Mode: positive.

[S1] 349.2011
strong (>30%): 349.200 [C20H29O5+ precursor] 331.190 [C20H27O4+ (H2O lost)] 313.179 [C20H25O3+ (2 H2O lost)] 285.184 [C19H25O2+ (CH2O2 + H2O lost)] 271.169 [C18H23O2+ (C2H6O3 lost)] 159.117 [C12H15+] 145.101 119.085 [C9H11+]
medium (5-30%): 303.195 [C19H27O3+ (CH2O2 lost)] 299.164 [C19H23O3+ (CH6O2 lost)] 289.179 [C18H25O3+ (C2H4O2 lost)] 257.154 [C17H21O2+ (C3H8O3 lost)] 243.138 [C16H19O2+] 229.122 [C15H17O2+] 201.127 [C14H17O+] 197.132 [C15H17+] 185.133 [C14H17+] 183.116 [C14H15+] 175.112 [C12H15O+] 173.132 [C13H17+] 173.096 [C12H13O+] 171.117 [C13H15+] 161.096 [C11H13O+] 157.101 [C12H13+] 147.117 [C11H15+] 135.080 133.101 131.085 [C10H11+] 121.101 121.065 [C8H9O+] 109.101 [C8H13+] 107.086 [C8H11+] 105.070 [C8H9+] 95.085 [C7H11+] 93.070 [C7H9+] 81.070 [C6H9+]
Interpretation: Ion formula C20H29O5+; adduct and structure open. Estimated probability 1.00. It comes off at 8.8 min.

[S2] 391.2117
strong (>30%): 391.211 [C22H31O6+ precursor] 149.023 [C8H5O3+]
medium (5-30%): 373.200 [C22H29O5+ (H2O lost)] 359.184 [C21H27O5+ (CH4O lost)] 355.192 341.175 [C21H25O4+ (CH6O2 lost)] 331.188 313.180 [C20H25O3+ (C2H6O3 lost)] 281.154 [C19H21O2+] 271.169 [C18H23O2+] 267.140 229.122 [C15H17O2+] 199.113 [C14H15O+] 197.097 187.111 [C13H15O+] 179.107 [C11H15O2+] 177.091 [C11H13O2+] 175.112 [C12H15O+] 161.096 [C11H13O+] 159.117 [C12H15+] 157.101 [C12H13+] 149.097 [C10H13O+] 147.080 [C10H11O+] 145.101 133.101 131.086 [C10H11+] 123.080 [C8H11O+] 121.101 119.086 [C9H11+] 109.101 [C8H13+] 109.065 [C7H9O+] 107.086 [C8H11+] 105.070 [C8H9+] 95.086 [C7H11+] 95.049 [C6H7O+] 93.070 [C7H9+]
Interpretation: Ion formula C22H31O6+; adduct and structure open. Estimated probability 1.00. It comes off at 8.8 min.

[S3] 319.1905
strong (>30%): 319.190 [C19H27O4+ precursor] 301.180 [C19H25O3+ (H2O lost)] 287.164 [C18H23O3+ (CH4O lost)] 241.159 [C17H21O+ (C2H6O3 lost)] 171.117 [C13H15+] 165.091 [C10H13O2+] 145.101 121.101 119.085 [C9H11+] 107.086 [C8H11+] 95.049 [C6H7O+] 93.070 [C7H9+]
medium (5-30%): 301.143 273.185 [C18H25O2+ (CH2O2 lost)] 269.154 [C18H21O2+ (CH6O2 lost)] 259.169 [C17H23O2+ (C2H4O2 lost)] 259.133 [C16H19O3+ (C3H8O lost)] 227.143 [C16H19O+ (C3H8O3 lost)] 215.143 [C15H19O+] 213.127 [C15H17O+] 199.148 [C15H19+] 187.111 [C13H15O+] 185.132 [C14H17+] 173.132 [C13H17+] 173.096 [C12H13O+] 163.112 [C11H15O+] 159.117 [C12H15+] 157.101 [C12H13+] 135.081 133.101 123.080 [C8H11O+] 109.101 [C8H13+] 109.065 [C7H9O+] 105.070 [C8H9+] 95.086 [C7H11+] 81.070 [C6H9+]
Interpretation: Ion formula C19H27O4+; adduct and structure open. Estimated probability 1.00. It comes off at 8.8 min.

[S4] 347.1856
strong (>30%): 347.184 [C20H27O5+ precursor] 329.174 [C20H25O4+ (H2O lost)] 315.158 [C19H23O4+ (CH4O lost)] 287.164 [C18H23O3+ (C2H4O2 lost)] 269.153 [C18H21O2+ (C2H6O3 lost)]
medium (5-30%): 329.211 315.196 311.167 301.179 [C19H25O3+ (CH2O2 lost)] 297.149 [C19H21O3+ (CH6O2 lost)] 283.169 [C19H23O2+ (CH2O2 + H2O lost)] 241.159 [C17H21O+] 229.123 [C15H17O2+] 227.143 [C16H19O+] 213.127 [C15H17O+] 199.112 [C14H15O+] 187.111 [C13H15O+] 185.133 [C14H17+] 173.096 [C12H13O+] 171.117 [C13H15+] 159.117 [C12H15+] 159.080 [C11H11O+] 157.102 [C12H13+] 147.080 [C10H11O+] 145.101 143.085 [C11H11+] 135.080 133.101 121.101 119.086 [C9H11+] 109.101 [C8H13+] 109.065 [C7H9O+] 107.086 [C8H11+] 95.085 [C7H11+] 93.070 [C7H9+] 81.070 [C6H9+]
Interpretation: Ion formula C20H27O5+; adduct and structure open. Estimated probability 1.00. It comes off at 8.8 min.

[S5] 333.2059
strong (>30%): 333.206 [C20H29O4+ precursor] 315.195 [C20H27O3+ (H2O lost)] 315.158 301.143 297.184 [C20H25O2+ (2 H2O lost)] 287.200 [C19H27O2+ (CH2O2 lost)] 287.164 [C18H23O3+ (C2H6O lost)] 171.117 [C13H15+] 159.117 [C12H15+] 157.101 [C12H13+] 145.101 133.102 119.085 [C9H11+] 107.086 [C8H11+] 105.070 [C8H9+]
medium (5-30%): 301.180 [C19H25O3+ (CH4O lost)] 283.169 [C19H23O2+ (CH6O2 lost)] 273.148 [C17H21O3+ (C3H8O lost)] 255.138 [C17H19O2+ (C3H10O2 lost)] 227.143 [C16H19O+] 213.127 [C15H17O+] 199.112 [C14H15O+] 195.117 187.112 [C13H15O+] 185.133 [C14H17+] 185.096 [C13H13O+] 173.096 [C12H13O+] 149.096 [C10H13O+] 135.080 131.086 [C10H11+] 121.101 109.101 [C8H13+] 97.065 [C6H9O+] 95.086 [C7H11+] 93.070 [C7H9+] 81.070 [C6H9+]
Interpretation: Ion formula C20H29O4+; adduct and structure open. Estimated probability 1.00. It comes off at 8.8 min.

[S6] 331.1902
strong (>30%): 331.189 [C20H27O4+ precursor] 313.179 [C20H25O3+ (H2O lost)] 271.169 [C18H23O2+ (C2H4O2 lost)]
medium (5-30%): 299.165 [C19H23O3+ (CH4O lost)] 285.184 [C19H25O2+ (CH2O2 lost)] 271.132 [C17H19O3+ (C3H8O lost)] 267.174 [C19H23O+ (CH2O2 + H2O lost)] 257.153 [C17H21O2+ (C3H6O2 lost)] 253.158 [C18H21O+ (C2H6O3 lost)] 239.143 [C17H19O+ (C3H8O3 lost)] 229.122 [C15H17O2+] 225.127 [C16H17O+] 211.112 [C15H15O+] 197.133 [C15H17+] 185.133 [C14H17+] 183.117 [C14H15+] 177.091 [C11H13O2+] 173.096 [C12H13O+] 171.117 [C13H15+] 169.102 [C13H13+] 159.117 [C12H15+] 157.101 [C12H13+] 149.096 [C10H13O+] 143.085 [C11H11+] 135.080 133.101 123.044 [C7H7O2+] 121.101 119.086 [C9H11+] 109.101 [C8H13+] 109.065 [C7H9O+] 107.086 [C8H11+] 105.070 [C8H9+] 95.085 [C7H11+] 95.049 [C6H7O+] 93.070 [C7H9+]
Interpretation: Ion formula C20H27O4+; adduct and structure open. Estimated probability 0.99. It comes off at 8.8 min.

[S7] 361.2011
strong (>30%): 361.200 [C21H29O5+ precursor] 343.190 [C21H27O4+ (H2O lost)] 187.148 [C14H19+]
medium (5-30%): 343.228 329.173 311.164 [C20H23O3+ (CH6O2 lost)] 301.179 [C19H25O3+ (C2H4O2 lost)] 283.169 [C19H23O2+ (C2H6O3 lost)] 269.154 [C18H21O2+ (C3H8O3 lost)] 265.159 [C19H21O+ (C2H8O4 lost)] 227.107 [C15H15O2+] 223.149 199.112 [C14H15O+] 195.117 [C15H15+] 185.132 [C14H17+] 185.096 [C13H13O+] 183.116 [C14H15+] 173.133 [C13H17+] 173.097 [C12H13O+] 171.116 [C13H15+] 161.096 [C11H13O+] 159.117 [C12H15+] 157.102 [C12H13+] 149.096 [C10H13O+] 145.101 133.101 131.085 [C10H11+] 123.080 [C8H11O+] 119.086 [C9H11+] 109.101 [C8H13+] 109.065 [C7H9O+] 107.085 [C8H11+] 105.070 [C8H9+] 95.085 [C7H11+] 95.049 [C6H7O+] 81.070 [C6H9+]
Interpretation: Ion formula C21H29O5+; adduct and structure open. Estimated probability 0.99. It comes off at 8.8 min.

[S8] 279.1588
strong (>30%): 279.158 [C16H23O4+ precursor] 219.138 [C14H19O2+ (C2H4O2 lost)]
medium (5-30%): 261.148 [C16H21O3+ (H2O lost)] 247.169 247.132 [C15H19O3+ (CH4O lost)] 233.154 [C15H21O2+ (CH2O2 lost)] 229.121 [C15H17O2+ (CH6O2 lost)] 219.173 205.122 [C13H17O2+ (C3H6O2 lost)] 201.164 [C15H21+ (CH2O4 lost)] 201.127 [C14H17O+ (C2H6O3 lost)] 187.112 [C13H15O+ (C3H8O3 lost)] 173.132 [C13H17+] 173.096 [C12H13O+] 163.112 [C11H15O+] 163.076 [C10H11O2+] 161.132 [C12H17+] 161.096 [C11H13O+] 159.117 [C12H15+] 149.096 [C10H13O+] 149.023 [C8H5O3+] 147.117 [C11H15+] 145.101 135.116 [C10H15+] 135.080 133.101 131.086 [C10H11+] 121.101 119.085 [C9H11+] 109.101 [C8H13+] 109.065 [C7H9O+] 107.085 [C8H11+] 105.070 [C8H9+] 95.085 [C7H11+] 83.049 [C5H7O+] 81.070 [C6H9+]
Interpretation: Ion formula C16H23O4+; adduct and structure open. Estimated probability 1.00. It comes off at 8.9 min.

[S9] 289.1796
strong (>30%): 289.179 [C18H25O3+ precursor] 271.169 [C18H23O2+ (H2O lost)] 243.174 [C17H23O+ (CH2O2 lost)] 115.076 [C6H11O2+]
medium (5-30%): 253.159 [C18H21O+ (2 H2O lost)] 231.139 [C15H19O2+ (C3H6O lost)] 229.159 [C16H21O+ (C2H4O2 lost)] 229.122 [C15H17O2+ (C3H8O lost)] 225.164 [C17H21+ (CH2O2 + H2O lost)] 215.143 [C15H19O+ (C3H6O2 lost)] 215.106 [C14H15O2+ (C4H10O lost)] 213.127 [C15H17O+ (C3H8O2 lost)] 211.111 [C15H15O+ (C3H10O2 lost)] 201.127 [C14H17O+ (C4H8O2 lost)] 189.128 [C13H17O+] 187.112 [C13H15O+] 185.132 [C14H17+] 183.117 [C14H15+] 173.096 [C12H13O+] 171.116 [C13H15+] 169.101 [C13H13+] 161.096 [C11H13O+] 159.117 [C12H15+] 157.101 [C12H13+] 147.117 [C11H15+] 145.101 143.086 [C11H11+] 135.080 133.101 121.101 119.086 [C9H11+] 109.065 [C7H9O+] 107.085 [C8H11+] 105.070 [C8H9+] 95.086 [C7H11+] 93.070 [C7H9+]
Interpretation: Ion formula C18H25O3+; adduct and structure open. Estimated probability 0.98. It comes off at 8.9 min.

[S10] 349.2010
strong (>30%): 349.201 [C20H29O5+ precursor] 331.190 [C20H27O4+ (H2O lost)] 313.179 [C20H25O3+ (2 H2O lost)] 285.184 [C19H25O2+ (CH2O2 + H2O lost)] 257.154 [C17H21O2+ (C3H8O3 lost)] 119.085 [C9H11+] 107.086 [C8H11+]
medium (5-30%): 317.175 [C19H25O4+ (CH4O lost)] 303.196 [C19H27O3+ (CH2O2 lost)] 299.164 [C19H23O3+ (CH6O2 lost)] 289.180 [C18H25O3+ (C2H4O2 lost)] 289.144 [C17H21O4+ (C3H8O lost)] 275.164 [C17H23O3+ (C3H6O2 lost)] 271.169 [C18H23O2+ (C2H6O3 lost)] 253.159 [C18H21O+ (C2H8O4 lost)] 243.137 [C16H19O2+] 231.138 [C15H19O2+] 229.123 [C15H17O2+] 211.148 [C16H19+] 203.107 [C13H15O2+] 199.112 [C14H15O+] 197.133 [C15H17+] 187.112 [C13H15O+] 185.133 [C14H17+] 175.112 [C12H15O+] 173.096 [C12H13O+] 171.116 [C13H15+] 163.112 [C11H15O+] 161.096 [C11H13O+] 157.101 [C12H13+] 149.096 [C10H13O+] 147.080 [C10H11O+] 145.101 121.101 109.101 [C8H13+] 95.085 [C7H11+]
Interpretation: Ion formula C20H29O5+; adduct and structure open. Estimated probability 1.00. It comes off at 8.9 min.

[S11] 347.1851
strong (>30%): 347.185 [C20H27O5+ precursor] 329.174 [C20H25O4+ (H2O lost)]
medium (5-30%): 329.211 315.158 [C19H23O4+ (CH4O lost)] 311.164 [C20H23O3+ (2 H2O lost)] 301.179 [C19H25O3+ (CH2O2 lost)] 297.148 [C19H21O3+ (CH6O2 lost)] 287.164 [C18H23O3+ (C2H4O2 lost)] 283.169 [C19H23O2+ (CH2O2 + H2O lost)] 269.153 [C18H21O2+ (C2H6O3 lost)] 255.138 [C17H19O2+ (C3H8O3 lost)] 251.143 [C18H19O+ (C2H8O4 lost)] 241.159 [C17H21O+] 217.122 [C14H17O2+] 199.148 [C15H19+] 199.112 [C14H15O+] 173.133 [C13H17+] 173.096 [C12H13O+] 171.117 [C13H15+] 169.101 [C13H13+] 161.096 [C11H13O+] 157.101 [C12H13+] 147.081 [C10H11O+] 145.101 135.081 133.101 121.101 119.086 [C9H11+] 109.102 [C8H13+] 109.065 [C7H9O+] 107.085 [C8H11+] 105.070 [C8H9+] 95.086 [C7H11+] 93.070 [C7H9+] 85.065 [C5H9O+] 81.070 [C6H9+]
Interpretation: Ion formula C20H27O5+; adduct and structure open. Estimated probability 1.00. It comes off at 8.9 min.

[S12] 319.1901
strong (>30%): 319.189 [C19H27O4+ precursor] 301.179 [C19H25O3+ (H2O lost)]
medium (5-30%): 301.215 301.143 287.164 [C18H23O3+ (CH4O lost)] 283.168 [C19H23O2+ (2 H2O lost)] 273.184 [C18H25O2+ (CH2O2 lost)] 259.169 [C17H23O2+ (C2H4O2 lost)] 259.134 [C16H19O3+ (C3H8O lost)] 241.158 [C17H21O+ (C2H6O3 lost)] 231.137 [C15H19O2+ (C4H8O2 lost)] 227.143 [C16H19O+ (C3H8O3 lost)] 201.127 [C14H17O+] 199.112 [C14H15O+] 187.112 [C13H15O+] 185.132 [C14H17+] 185.096 [C13H13O+] 173.133 [C13H17+] 171.117 [C13H15+] 163.112 [C11H15O+] 161.097 [C11H13O+] 159.117 [C12H15+] 157.102 [C12H13+] 145.101 135.080 133.102 131.085 [C10H11+] 123.080 [C8H11O+] 121.101 119.085 [C9H11+] 109.101 [C8H13+] 107.085 [C8H11+] 105.070 [C8H9+] 95.049 [C6H7O+] 93.070 [C7H9+] 81.070 [C6H9+]
Interpretation: Ion formula C19H27O4+; adduct and structure open. Estimated probability 1.00. It comes off at 8.9 min.

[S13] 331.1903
strong (>30%): 331.190 [C20H27O4+ precursor] 313.180 [C20H25O3+ (H2O lost)]
medium (5-30%): 299.164 [C19H23O3+ (CH4O lost)] 295.169 [C20H23O2+ (2 H2O lost)] 285.185 [C19H25O2+ (CH2O2 lost)] 271.169 [C18H23O2+ (C2H4O2 lost)] 269.189 [C19H25O+ (CH2O3 lost)] 267.175 [C19H23O+ (CH2O2 + H2O lost)] 257.152 239.144 [C17H19O+ (C3H8O3 lost)] 225.164 [C17H21+] 211.147 [C16H19+] 211.112 [C15H15O+] 203.070 [C12H11O3+] 199.112 [C14H15O+] 185.096 [C13H13O+] 183.117 [C14H15+] 173.096 [C12H13O+] 171.116 [C13H15+] 169.101 [C13H13+] 161.097 [C11H13O+] 159.080 [C11H11O+] 157.101 [C12H13+] 145.102 135.080 133.101 131.086 [C10H11+] 121.101 119.086 [C9H11+] 111.117 [C8H15+] 109.101 [C8H13+] 107.085 [C8H11+] 105.070 [C8H9+] 99.044 [C5H7O2+] 95.085 [C7H11+] 95.049 [C6H7O+]
Interpretation: Ion formula C20H27O4+; adduct and structure open. Estimated probability 1.00. It comes off at 8.9 min.

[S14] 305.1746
strong (>30%): 305.174 [C18H25O4+ precursor] 287.164 [C18H23O3+ (H2O lost)] 245.154 [C16H21O2+ (C2H4O2 lost)] 229.123 [C15H17O2+ (C3H8O2 lost)] 205.123 159.117 [C12H15+] 109.065 [C7H9O+]
medium (5-30%): 287.200 273.149 269.153 [C18H21O2+ (2 H2O lost)] 259.170 [C17H23O2+ (CH2O2 lost)] 247.132 [C15H19O3+ (C3H6O lost)] 241.159 [C17H21O+ (CH2O2 + H2O lost)] 231.138 [C15H19O2+ (C3H6O2 lost)] 201.128 [C14H17O+] 199.148 199.112 [C14H15O+] 187.112 [C13H15O+] 185.132 [C14H17+] 185.096 [C13H13O+] 177.127 [C12H17O+] 171.117 [C13H15+] 157.101 [C12H13+] 147.117 [C11H15+] 145.101 143.086 [C11H11+] 135.081 133.101 121.101 119.086 [C9H11+] 109.101 [C8H13+] 107.086 [C8H11+] 105.070 [C8H9+] 95.086 [C7H11+] 93.070 [C7H9+] 81.070 [C6H9+]
Interpretation: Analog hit: parthenolide | C=C1C(=O)OC2C1CCC(C)=CCCC1(C)OC21 | [M+H]+ | delta +56.0262 | +C3H4O. That gives C18H24O4 ([M+H]+). Treat the relationship as a lead only. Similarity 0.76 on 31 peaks. It comes off at 9.0 min.

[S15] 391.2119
strong (>30%): 391.211 [C22H31O6+ precursor] 149.023 [C8H5O3+]
medium (5-30%): 373.201 [C22H29O5+ (H2O lost)] 359.187 341.175 [C21H25O4+ (CH6O2 lost)] 313.180 [C20H25O3+ (C2H6O3 lost)] 227.144 203.106 [C13H15O2+] 187.112 [C13H15O+] 175.112 [C12H15O+] 173.096 [C12H13O+] 167.034 [C8H7O4+] 165.092 [C10H13O2+] 161.096 [C11H13O+] 159.117 [C12H15+] 159.081 [C11H11O+] 149.097 [C10H13O+] 147.117 [C11H15+] 137.096 [C9H13O+] 135.080 133.101 131.085 [C10H11+] 123.081 [C8H11O+] 121.101 121.065 [C8H9O+] 119.086 [C9H11+] 117.070 [C9H9+] 109.101 [C8H13+] 109.065 [C7H9O+] 107.086 [C8H11+] 105.070 [C8H9+] 95.086 [C7H11+] 95.049 [C6H7O+] 93.070 [C7H9+] 83.049 [C5H7O+] 81.070 [C6H9+]
Interpretation: Ion formula C22H31O6+; adduct and structure open. Estimated probability 1.00. It comes off at 9.0 min.

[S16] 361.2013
strong (>30%): 361.200 [C21H29O5+ precursor]
medium (5-30%): 343.190 [C21H27O4+ (H2O lost)] 329.175 [C20H25O4+ (CH4O lost)] 329.140 315.196 [C20H27O3+ (CH2O2 lost)] 311.164 [C20H23O3+ (CH6O2 lost)] 297.185 [C20H25O2+ (CH2O2 + H2O lost)] 283.169 [C19H23O2+ (C2H6O3 lost)] 283.135 269.153 [C18H21O2+ (C3H8O3 lost)] 213.128 [C15H17O+] 199.112 [C14H15O+] 185.133 [C14H17+] 185.096 [C13H13O+] 183.117 [C14H15+] 171.116 [C13H15+] 169.101 [C13H13+] 159.117 [C12H15+] 159.081 [C11H11O+] 157.102 [C12H13+] 147.117 [C11H15+] 145.101 133.101 123.080 [C8H11O+] 121.101 115.076 [C6H11O2+] 109.102 [C8H13+] 109.065 [C7H9O+] 107.086 [C8H11+] 105.070 [C8H9+] 97.065 [C6H9O+] 95.086 [C7H11+] 95.049 [C6H7O+] 93.070 [C7H9+] 91.054 [C7H7+] 81.070 [C6H9+]
Interpretation: Ion formula C21H29O5+; adduct and structure open. Estimated probability 1.00. It comes off at 9.0 min.

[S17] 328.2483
strong (>30%): 176.128 [C8H18NO3+] 158.118 [C8H16NO2+]
medium (5-30%): 310.237 [C18H32NO3+ (H2O lost)] 279.159 265.180 261.149 233.154 186.149 140.107 [C8H14NO+] 123.080 [C8H11O+] 109.101 95.086 81.070
weak (<5%): 290.248 243.138
Interpretation: [M+H]+ of C18H33NO4; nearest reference CC(C)CC1NC(=O)CCCCCCCC(C)OC(=O)CC1O, or a close isomer. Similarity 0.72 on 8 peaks. It comes off at 9.0 min.

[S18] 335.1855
strong (>30%): 335.184 [C19H27O5+ precursor] 317.211 317.174 [C19H25O4+ (H2O lost)] 303.159 [C18H23O4+ (CH4O lost)] 271.169 [C18H23O2+ (CH2O2 + H2O lost)] 257.153 [C17H21O2+ (C2H6O3 lost)] 173.133 [C13H17+] 147.117 [C11H15+] 145.101 119.086 [C9H11+] 109.065 [C7H9O+] 107.086 [C8H11+] 95.086 [C7H11+]
medium (5-30%): 299.200 285.149 [C18H21O3+ (CH6O2 lost)] 275.164 [C17H23O3+ (C2H4O2 lost)] 243.138 [C16H19O2+ (C3H8O3 lost)] 215.143 [C15H19O+] 197.132 [C15H17+] 189.128 [C13H17O+] 173.096 [C12H13O+] 171.116 [C13H15+] 161.096 [C11H13O+] 159.117 [C12H15+] 157.101 [C12H13+] 149.096 [C10H13O+] 135.080 133.101 131.086 [C10H11+] 123.081 [C8H11O+] 121.101 109.101 [C8H13+] 105.070 [C8H9+] 97.065 [C6H9O+] 93.070 [C7H9+] 81.070 [C6H9+]
Interpretation: Ion formula C19H27O5+; adduct and structure open. Estimated probability 1.00. It comes off at 9.0 min.

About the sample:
Source given for the study: environmental samples
MS platform: Q Exactive
Sample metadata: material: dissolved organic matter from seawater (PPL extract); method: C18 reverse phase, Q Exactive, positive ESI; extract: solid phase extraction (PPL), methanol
Study: Lab ETNP 2017 and 2018
